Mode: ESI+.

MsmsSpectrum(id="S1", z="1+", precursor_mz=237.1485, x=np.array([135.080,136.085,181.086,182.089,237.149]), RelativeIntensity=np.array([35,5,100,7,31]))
The ion is C14H21O3+. Eluted at 5.3 min.
Peak formulas, by exact mass: 237.149 precursor; 181.086 C10H13O3+ (loss of C4H8); 135.080 C9H11O+ (loss of C5H10O2)

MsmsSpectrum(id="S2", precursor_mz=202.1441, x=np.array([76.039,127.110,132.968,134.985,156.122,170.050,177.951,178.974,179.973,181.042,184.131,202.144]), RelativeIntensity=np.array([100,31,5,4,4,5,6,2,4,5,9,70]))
No annotation. Eluted at 5.3 min.

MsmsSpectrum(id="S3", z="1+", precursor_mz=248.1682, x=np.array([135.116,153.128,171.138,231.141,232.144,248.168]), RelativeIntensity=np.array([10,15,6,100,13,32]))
Best ion formula, uncertain: C12H26NO2S+. Eluted at 5.4 min.
Peak formulas, by exact mass: 248.168 precursor; 231.141 C12H23O2S+ (loss of NH3); 171.138 C10H19O2+ (loss of C2H7NS); 153.128 C10H17O+ (loss of C2H9NOS); 135.116 C10H15+ (loss of C2H11NO2S)

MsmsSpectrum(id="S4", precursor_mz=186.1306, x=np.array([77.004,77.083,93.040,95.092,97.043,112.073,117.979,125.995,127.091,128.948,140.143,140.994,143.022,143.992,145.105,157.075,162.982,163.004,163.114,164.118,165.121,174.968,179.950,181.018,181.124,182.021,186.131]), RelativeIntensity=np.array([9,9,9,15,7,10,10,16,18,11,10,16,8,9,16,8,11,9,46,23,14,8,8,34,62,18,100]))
Unassigned. Eluted at 5.5 min.

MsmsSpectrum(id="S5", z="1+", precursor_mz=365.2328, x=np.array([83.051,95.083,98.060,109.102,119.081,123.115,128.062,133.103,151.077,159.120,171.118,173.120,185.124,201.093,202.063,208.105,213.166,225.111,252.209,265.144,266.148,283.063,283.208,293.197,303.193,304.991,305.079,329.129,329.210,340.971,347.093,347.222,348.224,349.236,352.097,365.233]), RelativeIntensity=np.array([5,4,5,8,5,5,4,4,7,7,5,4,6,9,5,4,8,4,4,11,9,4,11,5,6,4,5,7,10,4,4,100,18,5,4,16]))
The ion is C21H33O5+. Eluted at 5.8 min.
Candidates for C21H32O5 [M+H]+, with the chance of each: 33% Tetrahydrocortisone, CC12CCC(O)CC1CCC1C2C(=O)CC2(C)C1CCC2(O)C(=O)CO; 67% other
Peak formulas, by exact mass: 365.233 precursor; 347.222 C21H31O4+ (loss of H2O); 329.210 C21H29O3+ (loss of 2 H2O); 283.208 C20H27O+ (loss of CH6O4); 265.144 C15H21O4+ (loss of C6H12O); 171.118 C13H15+ (loss of C8H18O5); 133.103 C10H13+; 109.102 C8H13+; 83.051 C5H7O+

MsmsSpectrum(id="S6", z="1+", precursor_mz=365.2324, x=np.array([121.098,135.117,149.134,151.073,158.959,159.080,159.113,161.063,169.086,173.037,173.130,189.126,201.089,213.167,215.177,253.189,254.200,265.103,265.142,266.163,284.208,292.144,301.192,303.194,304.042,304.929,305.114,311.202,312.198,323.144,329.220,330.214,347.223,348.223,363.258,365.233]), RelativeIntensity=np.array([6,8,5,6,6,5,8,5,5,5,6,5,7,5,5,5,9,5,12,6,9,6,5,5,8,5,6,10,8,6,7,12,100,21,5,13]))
The ion is C21H33O5+. Eluted at 5.8 min.
Candidates for C21H32O5 [M+H]+, with the chance of each: 25% Tetrahydrocortisone, CC12CCC(O)CC1CCC1C2C(=O)CC2(C)C1CCC2(O)C(=O)CO; 75% other
Peak formulas, by exact mass: 365.233 precursor; 347.223 C21H31O4+ (loss of H2O); 311.202 C21H27O2+ (loss of 3 H2O); 303.194 C19H27O3+ (loss of C2H6O2); 169.086 C9H13O3+ (loss of C12H20O2); 159.080 C11H11O+; 149.134 C11H17+; 135.117 C10H15+

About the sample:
Source: Mus musculus
Acquired on: Bruker impact HD (Q-TOF)
Time: embryonic day 17.5
Material: urine
Study: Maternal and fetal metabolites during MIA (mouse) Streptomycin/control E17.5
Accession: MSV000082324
